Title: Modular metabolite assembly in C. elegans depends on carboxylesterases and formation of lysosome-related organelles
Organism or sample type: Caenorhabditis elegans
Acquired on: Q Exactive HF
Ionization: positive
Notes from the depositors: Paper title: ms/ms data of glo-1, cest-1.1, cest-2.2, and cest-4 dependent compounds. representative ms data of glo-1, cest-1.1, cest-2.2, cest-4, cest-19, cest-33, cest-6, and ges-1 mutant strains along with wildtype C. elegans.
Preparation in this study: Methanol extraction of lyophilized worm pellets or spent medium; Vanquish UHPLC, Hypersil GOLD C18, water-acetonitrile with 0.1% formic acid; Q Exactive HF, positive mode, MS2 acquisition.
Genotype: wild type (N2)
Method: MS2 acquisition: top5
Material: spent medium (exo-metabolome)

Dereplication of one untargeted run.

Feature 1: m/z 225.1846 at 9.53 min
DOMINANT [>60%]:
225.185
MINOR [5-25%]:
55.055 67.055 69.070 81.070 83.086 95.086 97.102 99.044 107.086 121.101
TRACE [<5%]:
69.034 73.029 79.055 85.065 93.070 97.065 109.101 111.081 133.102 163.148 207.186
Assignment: Composition C14H25O2+; not identified further. Confidence 1.00.
Peak formulas, by exact mass: 225.185 C14H25O2+ (precursor); 163.148 C12H19+ loss of C2H6O2; 121.101 C9H13+ loss of C5H12O2; 111.081 C7H11O+ loss of C7H14O; 109.101 C8H13+ loss of C6H12O2; 107.086 C8H11+ loss of C6H14O2; 99.044 C5H7O2+ loss of C9H18; 97.102 C7H13+ loss of C7H12O2; 97.065 C6H9O+ loss of C8H16O; 95.086 C7H11+ loss of C7H14O2; 93.070 C7H9+ loss of C7H16O2; 85.065 C5H9O+ loss of C9H16O; 83.086 C6H11+ loss of C8H14O2; 81.070 C6H9+ loss of C8H16O2; 79.055 C6H7+ loss of C8H18O2; 73.029 C3H5O2+ loss of C11H20; 69.070 C5H9+ loss of C9H16O2; 69.034 C4H5O+ loss of C10H20O; 67.055 C5H7+ loss of C9H18O2; 55.055 C4H7+ loss of C10H18O2

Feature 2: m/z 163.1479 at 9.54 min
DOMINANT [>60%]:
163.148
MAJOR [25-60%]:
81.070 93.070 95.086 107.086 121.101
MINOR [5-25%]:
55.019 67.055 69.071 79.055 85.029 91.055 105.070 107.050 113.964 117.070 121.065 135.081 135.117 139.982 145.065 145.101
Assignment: Composition C12H19+; not identified further. Confidence 1.00.
Peak formulas, by exact mass: 163.148 C12H19+ (precursor); 135.117 C10H15+ loss of C2H4; 121.101 C9H13+ loss of C3H6; 107.086 C8H11+ loss of C4H8; 105.070 C8H9+ loss of C4H10; 95.086 C7H11+ loss of C5H8; 93.070 C7H9+ loss of C5H10; 91.055 C7H7+ loss of C5H12; 81.070 C6H9+ loss of C6H10; 79.055 C6H7+ loss of C6H12; 69.071 C5H9+ loss of C7H10; 67.055 C5H7+ loss of C7H12

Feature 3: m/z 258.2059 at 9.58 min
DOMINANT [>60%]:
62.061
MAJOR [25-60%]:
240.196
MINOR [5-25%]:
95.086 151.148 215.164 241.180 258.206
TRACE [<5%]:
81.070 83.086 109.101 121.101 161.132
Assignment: Level 3: related to the [M+H]+ ion of N-lauroylethanolamine, CCCCCCCCCCCC(=O)NCCO, with +O -H2 (+13.9793 Da). Ion C14H28NO3+, neutral C14H27NO3. The formula is firmer than the structure.
Peak formulas, by exact mass: 258.206 C14H28NO3+ (precursor); 241.180 C14H25O3+ loss of NH3; 240.196 C14H26NO2+ loss of H2O; 109.101 C8H13+ loss of C6H15NO3; 95.086 C7H11+ loss of C7H17NO3; 83.086 C6H11+ loss of C8H17NO3; 81.070 C6H9+ loss of C8H19NO3; 62.061 C2H8NO+ loss of C12H20O2

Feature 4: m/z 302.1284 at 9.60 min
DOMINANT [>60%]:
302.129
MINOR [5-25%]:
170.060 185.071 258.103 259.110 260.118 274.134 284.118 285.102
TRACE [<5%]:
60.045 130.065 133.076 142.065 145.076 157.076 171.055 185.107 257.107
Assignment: Composition C19H16N3O+; not identified further. Confidence 1.00.
Peak formulas, by exact mass: 302.129 C19H16N3O+ (precursor); 285.102 C19H13N2O+ loss of NH3; 284.118 C19H14N3+ loss of H2O; 274.134 C18H16N3+ loss of CO; 260.118 C17H14N3+ loss of C2H2O; 259.110 C17H13N3+•; 258.103 C17H12N3+ loss of C2H4O; 257.107 C18H13N2+ loss of CH3NO; 185.071 C11H9N2O+ loss of C8H7N; 171.055 C10H7N2O+ loss of C9H9N; 170.060 C11H8NO+ loss of C8H8N2; 157.076 C10H9N2+ loss of C9H7NO; 145.076 C9H9N2+ loss of C10H7NO; 142.065 C10H8N+ loss of C9H8N2O; 133.076 C8H9N2+ loss of C11H7NO; 130.065 C9H8N+ loss of C10H8N2O; 60.045 C2H6NO+

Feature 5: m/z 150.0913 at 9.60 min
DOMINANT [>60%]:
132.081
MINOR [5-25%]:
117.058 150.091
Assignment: Ion C9H12NO+, likely [M+H]+ of C9H11NO; structure open. Confidence 0.96.
Peak formulas, by exact mass: 150.091 C9H12NO+ (precursor); 132.081 C9H10N+ loss of H2O; 117.058 C8H7N+•

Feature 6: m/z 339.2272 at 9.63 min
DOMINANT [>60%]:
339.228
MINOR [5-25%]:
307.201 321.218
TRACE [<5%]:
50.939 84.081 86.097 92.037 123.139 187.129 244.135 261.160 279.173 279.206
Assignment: Composition C18H31N2O4+; not identified further. Confidence 0.92.
Peak formulas, by exact mass: 339.228 C18H31N2O4+ (precursor); 321.218 C18H29N2O3+ loss of H2O; 261.160 C15H21N2O2+ loss of C3H10O2; 86.097 C5H12N+; 84.081 C5H10N+

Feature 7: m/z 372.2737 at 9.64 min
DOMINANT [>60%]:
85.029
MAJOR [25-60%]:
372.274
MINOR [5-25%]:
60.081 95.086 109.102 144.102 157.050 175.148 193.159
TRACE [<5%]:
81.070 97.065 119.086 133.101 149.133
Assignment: Lipid: CAR 13:1;O (C20H37NO5, [M+H]+). Only the carbons, unsaturation and extra oxygens of the chain are known.
Peak formulas, by exact mass: 372.274 C20H38NO5+ (precursor); 193.159 C13H21O+ loss of C7H17NO4; 175.148 C13H19+ loss of C7H19NO5; 157.050 C7H9O4+; 149.133 C11H17+; 144.102 C7H14NO2+; 109.102 C8H13+; 95.086 C7H11+; 85.029 C4H5O2+; 60.081 C3H10N+

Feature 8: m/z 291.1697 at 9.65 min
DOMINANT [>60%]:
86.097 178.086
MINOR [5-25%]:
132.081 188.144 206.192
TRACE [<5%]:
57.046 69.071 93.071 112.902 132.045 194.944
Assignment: Ion C16H23N2O3+, likely [M+H]+ of C16H22N2O3; structure open. Likely class: Carboxylic acids and derivatives. Confidence 0.94.
Chance of each structure for C16H22N2O3 [M+H]+: CCC(C)C(N)C(=O)N1Cc2ccccc2CC1C(=O)O 0.08; CC(C)CC(N)C(=O)N1Cc2ccccc2CC1C(=O)O 0.08; other 0.84
Peak formulas, by exact mass: 188.144 C13H18N+ loss of C3H5NO3; 178.086 C10H12NO2+ loss of C6H11NO; 132.081 C9H10N+ loss of C7H13NO3; 93.071 C7H9+ loss of C9H14N2O3; 86.097 C5H12N+; 69.071 C5H9+

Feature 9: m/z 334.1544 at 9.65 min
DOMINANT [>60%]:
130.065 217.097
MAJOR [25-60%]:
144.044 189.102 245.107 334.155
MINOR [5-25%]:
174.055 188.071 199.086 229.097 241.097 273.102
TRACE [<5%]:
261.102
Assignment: Ion C20H20N3O2+, likely [M+H]+ of C20H19N3O2; structure open. Likely class: Indoles and derivatives. Confidence 0.97.
Peak formulas, by exact mass: 334.155 C20H20N3O2+ (precursor); 273.102 C18H13N2O+ loss of C2H7NO; 261.102 C17H13N2O+ loss of C3H7NO; 245.107 C17H13N2+ loss of C3H7NO2; 241.097 C14H13N2O2+ loss of C6H7N; 229.097 C13H13N2O2+ loss of C7H7N; 217.097 C12H13N2O2+ loss of C8H7N; 199.086 C12H11N2O+ loss of C8H9NO; 189.102 C11H13N2O+ loss of C9H7NO; 188.071 C11H10NO2+ loss of C9H10N2; 174.055 C10H8NO2+ loss of C10H12N2; 144.044 C9H6NO+ loss of C11H14N2O; 130.065 C9H8N+

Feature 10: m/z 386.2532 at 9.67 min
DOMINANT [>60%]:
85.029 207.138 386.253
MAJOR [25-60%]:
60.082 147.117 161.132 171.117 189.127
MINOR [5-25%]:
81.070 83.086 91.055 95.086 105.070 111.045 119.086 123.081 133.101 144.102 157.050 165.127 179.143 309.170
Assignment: Lipid: CAR 13:2;O2 (C20H35NO6, [M+H]+).
Peak formulas, by exact mass: 386.253 C20H36NO6+ (precursor); 309.170 C17H25O5+ loss of C3H11NO; 207.138 C13H19O2+ loss of C7H17NO4; 189.127 C13H17O+ loss of C7H19NO5; 179.143 C12H19O+; 171.117 C13H15+; 165.127 C11H17O+; 161.132 C12H17+; 157.050 C7H9O4+; 147.117 C11H15+; 144.102 C7H14NO2+; 133.101 C10H13+; 123.081 C8H11O+; 119.086 C9H11+; 111.045 C6H7O2+; 105.070 C8H9+; 95.086 C7H11+; 91.055 C7H7+; 85.029 C4H5O2+; 83.086 C6H11+; 81.070 C6H9+; 60.082 C3H10N+

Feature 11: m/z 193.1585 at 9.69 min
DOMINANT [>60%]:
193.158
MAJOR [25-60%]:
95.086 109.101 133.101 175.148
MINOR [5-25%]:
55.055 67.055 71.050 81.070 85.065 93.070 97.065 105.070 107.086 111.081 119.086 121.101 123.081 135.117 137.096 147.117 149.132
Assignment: Composition C13H21O+; not identified further. Confidence 1.00.
Peak formulas, by exact mass: 193.158 C13H21O+ (precursor); 175.148 C13H19+ loss of H2O; 149.132 C11H17+ loss of C2H4O; 147.117 C11H15+ loss of C2H6O; 137.096 C9H13O+ loss of C4H8; 135.117 C10H15+ loss of C3H6O; 133.101 C10H13+ loss of C3H8O; 123.081 C8H11O+ loss of C5H10; 121.101 C9H13+ loss of C4H8O; 119.086 C9H11+ loss of C4H10O; 111.081 C7H11O+ loss of C6H10; 109.101 C8H13+ loss of C5H8O; 107.086 C8H11+ loss of C5H10O; 105.070 C8H9+ loss of C5H12O; 97.065 C6H9O+ loss of C7H12; 95.086 C7H11+ loss of C6H10O; 93.070 C7H9+ loss of C6H12O; 85.065 C5H9O+ loss of C8H12; 81.070 C6H9+ loss of C7H12O; 71.050 C4H7O+ loss of C9H14; 67.055 C5H7+ loss of C8H14O; 55.055 C4H7+ loss of C9H14O

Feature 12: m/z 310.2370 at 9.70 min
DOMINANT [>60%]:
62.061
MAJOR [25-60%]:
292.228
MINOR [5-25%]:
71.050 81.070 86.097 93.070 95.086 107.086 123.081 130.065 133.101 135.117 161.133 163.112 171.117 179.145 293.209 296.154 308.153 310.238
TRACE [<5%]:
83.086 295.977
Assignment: Composition C18H32NO3+; not identified further. Confidence 0.99.
Peak formulas, by exact mass: 310.238 C18H32NO3+ (precursor); 292.228 C18H30NO2+ loss of H2O; 163.112 C11H15O+ loss of C7H17NO2; 161.133 C12H17+ loss of C6H15NO3; 135.117 C10H15+ loss of C8H17NO3; 133.101 C10H13+ loss of C8H19NO3; 130.065 C9H8N+ loss of C9H24O3; 123.081 C8H11O+ loss of C10H21NO2; 107.086 C8H11+; 95.086 C7H11+; 93.070 C7H9+; 86.097 C5H12N+; 83.086 C6H11+; 81.070 C6H9+; 71.050 C4H7O+; 62.061 C2H8NO+

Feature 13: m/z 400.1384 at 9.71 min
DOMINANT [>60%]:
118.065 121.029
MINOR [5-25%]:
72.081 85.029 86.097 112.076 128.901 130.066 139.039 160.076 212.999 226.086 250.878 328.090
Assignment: Level 4: C21H21NO7 | [M+H]+.
Peak formulas, by exact mass: 226.086 C14H12NO2+ loss of C7H10O5; 160.076 C10H10NO+; 139.039 C7H7O3+; 130.066 C9H8N+; 121.029 C7H5O2+; 118.065 C8H8N+; 112.076 C6H10NO+; 86.097 C5H12N+; 85.029 C4H5O2+; 72.081 C4H10N+

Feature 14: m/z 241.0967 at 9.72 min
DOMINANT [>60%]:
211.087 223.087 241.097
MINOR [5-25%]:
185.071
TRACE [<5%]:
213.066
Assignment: Ion C14H13N2O2+, likely [M+H]+ of C14H12N2O2; structure open. Confidence 1.00.
Chance of each structure for C14H12N2O2 [M+H]+: 3-hydroxy-1-(9H-pyrido[3,4-b]indol-1-yl)propan-1-one, O=C(CCO)c1nccc2c1[nH]c1ccccc12 (in silico) 0.21; other 0.79
Peak formulas, by exact mass: 241.097 C14H13N2O2+ (precursor); 223.087 C14H11N2O+ loss of H2O; 213.066 C12H9N2O2+ loss of C2H4; 211.087 C13H11N2O+ loss of CH2O; 185.071 C11H9N2O+ loss of C3H4O

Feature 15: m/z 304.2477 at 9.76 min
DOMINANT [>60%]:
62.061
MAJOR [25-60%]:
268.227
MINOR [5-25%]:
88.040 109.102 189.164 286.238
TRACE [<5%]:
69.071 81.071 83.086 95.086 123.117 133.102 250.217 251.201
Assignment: Ion C16H34NO4+, likely [M+H]+ of C16H33NO4; structure open. Confidence 0.97.
Peak formulas, by exact mass: 286.238 C16H32NO3+ loss of H2O; 251.201 C16H27O2+ loss of 2 H2O + NH3; 189.164 C14H21+ loss of C2H13NO4; 123.117 C9H15+ loss of C7H19NO4; 109.102 C8H13+ loss of C8H21NO4; 95.086 C7H11+; 88.040 C3H6NO2+; 69.071 C5H9+; 62.061 C2H8NO+

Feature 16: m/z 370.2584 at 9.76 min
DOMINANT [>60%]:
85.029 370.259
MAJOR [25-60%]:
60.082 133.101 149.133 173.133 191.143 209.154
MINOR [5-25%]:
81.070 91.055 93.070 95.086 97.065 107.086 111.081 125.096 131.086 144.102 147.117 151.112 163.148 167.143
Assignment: Lipid: CAR 13:2;O (C20H35NO5, [M+H]+).
Peak formulas, by exact mass: 370.259 C20H36NO5+ (precursor); 209.154 C13H21O2+ loss of C7H15NO3; 191.143 C13H19O+ loss of C7H17NO4; 173.133 C13H17+ loss of C7H19NO5; 167.143 C11H19O+; 163.148 C12H19+; 151.112 C10H15O+; 149.133 C11H17+; 147.117 C11H15+; 144.102 C7H14NO2+; 133.101 C10H13+; 131.086 C10H11+; 125.096 C8H13O+; 111.081 C7H11O+; 107.086 C8H11+; 97.065 C6H9O+; 95.086 C7H11+; 93.070 C7H9+; 91.055 C7H7+; 85.029 C4H5O2+; 81.070 C6H9+; 60.082 C3H10N+

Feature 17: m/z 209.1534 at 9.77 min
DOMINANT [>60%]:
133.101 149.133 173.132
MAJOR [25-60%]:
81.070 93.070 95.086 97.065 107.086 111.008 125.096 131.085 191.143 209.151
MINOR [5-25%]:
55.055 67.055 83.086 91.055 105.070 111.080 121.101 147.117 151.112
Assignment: Composition C13H21O2+; not identified further. Confidence 1.00.
Peak formulas, by exact mass: 191.143 C13H19O+ loss of H2O; 173.132 C13H17+ loss of 2 H2O; 151.112 C10H15O+ loss of C3H6O; 149.133 C11H17+ loss of C2H4O2; 147.117 C11H15+ loss of C2H6O2; 133.101 C10H13+ loss of C3H8O2; 131.085 C10H11+ loss of C3H10O2; 125.096 C8H13O+ loss of C5H8O; 121.101 C9H13+ loss of C4H8O2; 111.080 C7H11O+ loss of C6H10O; 107.086 C8H11+ loss of C5H10O2; 105.070 C8H9+ loss of C5H12O2; 97.065 C6H9O+ loss of C7H12O; 95.086 C7H11+ loss of C6H10O2; 93.070 C7H9+ loss of C6H12O2; 91.055 C7H7+ loss of C6H14O2; 83.086 C6H11+ loss of C7H10O2; 81.070 C6H9+ loss of C7H12O2; 67.055 C5H7+ loss of C8H14O2; 55.055 C4H7+ loss of C9H14O2

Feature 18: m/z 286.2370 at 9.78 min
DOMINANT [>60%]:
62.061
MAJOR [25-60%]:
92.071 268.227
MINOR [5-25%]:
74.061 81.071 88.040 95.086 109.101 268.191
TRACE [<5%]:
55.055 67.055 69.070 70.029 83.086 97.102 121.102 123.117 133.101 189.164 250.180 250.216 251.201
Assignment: Ion C16H32NO3+, likely [M+H]+ of C16H31NO3; structure open. Likely class: Organonitrogen compounds. Confidence 0.93.
Peak formulas, by exact mass: 268.227 C16H30NO2+ loss of H2O; 109.101 C8H13+ loss of C8H19NO3; 95.086 C7H11+ loss of C9H21NO3; 92.071 C3H10NO2+ loss of C13H22O; 88.040 C3H6NO2+ loss of C13H26O; 81.071 C6H9+; 74.061 C3H8NO+; 69.070 C5H9+; 67.055 C5H7+; 62.061 C2H8NO+

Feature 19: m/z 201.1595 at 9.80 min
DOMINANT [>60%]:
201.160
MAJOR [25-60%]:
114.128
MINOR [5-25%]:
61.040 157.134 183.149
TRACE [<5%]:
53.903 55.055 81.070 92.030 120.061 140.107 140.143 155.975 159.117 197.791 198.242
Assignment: Ion C10H21N2O2+, likely [M+H]+ of C10H20N2O2; structure open. Confidence 0.95.
Peak formulas, by exact mass: 201.160 C10H21N2O2+ (precursor); 183.149 C10H19N2O+ loss of H2O; 157.134 C8H17N2O+ loss of C2H4O; 140.143 C9H18N+ loss of CH3NO2; 140.107 C8H14NO+ loss of C2H7NO; 114.128 C7H16N+ loss of C3H5NO2; 81.070 C6H9+ loss of C4H12N2O2; 55.055 C4H7+ loss of C6H14N2O2

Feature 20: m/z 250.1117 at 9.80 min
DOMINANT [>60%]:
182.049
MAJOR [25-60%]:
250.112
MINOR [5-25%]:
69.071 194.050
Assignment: Ion C11H16N5S+, likely [M+H]+ of C11H15N5S; structure open. Confidence 0.99.
Chance of each structure for C11H15N5S [M+H]+: N-(3-methylbut-2-enyl)-2-methylsulfanyl-7H-purin-6-amine, CSc1nc(NCC=C(C)C)c2[nH]cnc2n1 0.37; other 0.63
Peak formulas, by exact mass: 250.112 C11H16N5S+ (precursor); 194.050 C7H8N5S+ loss of C4H8; 182.049 C6H8N5S+ loss of C5H8; 69.071 C5H9+ loss of C6H7N5S
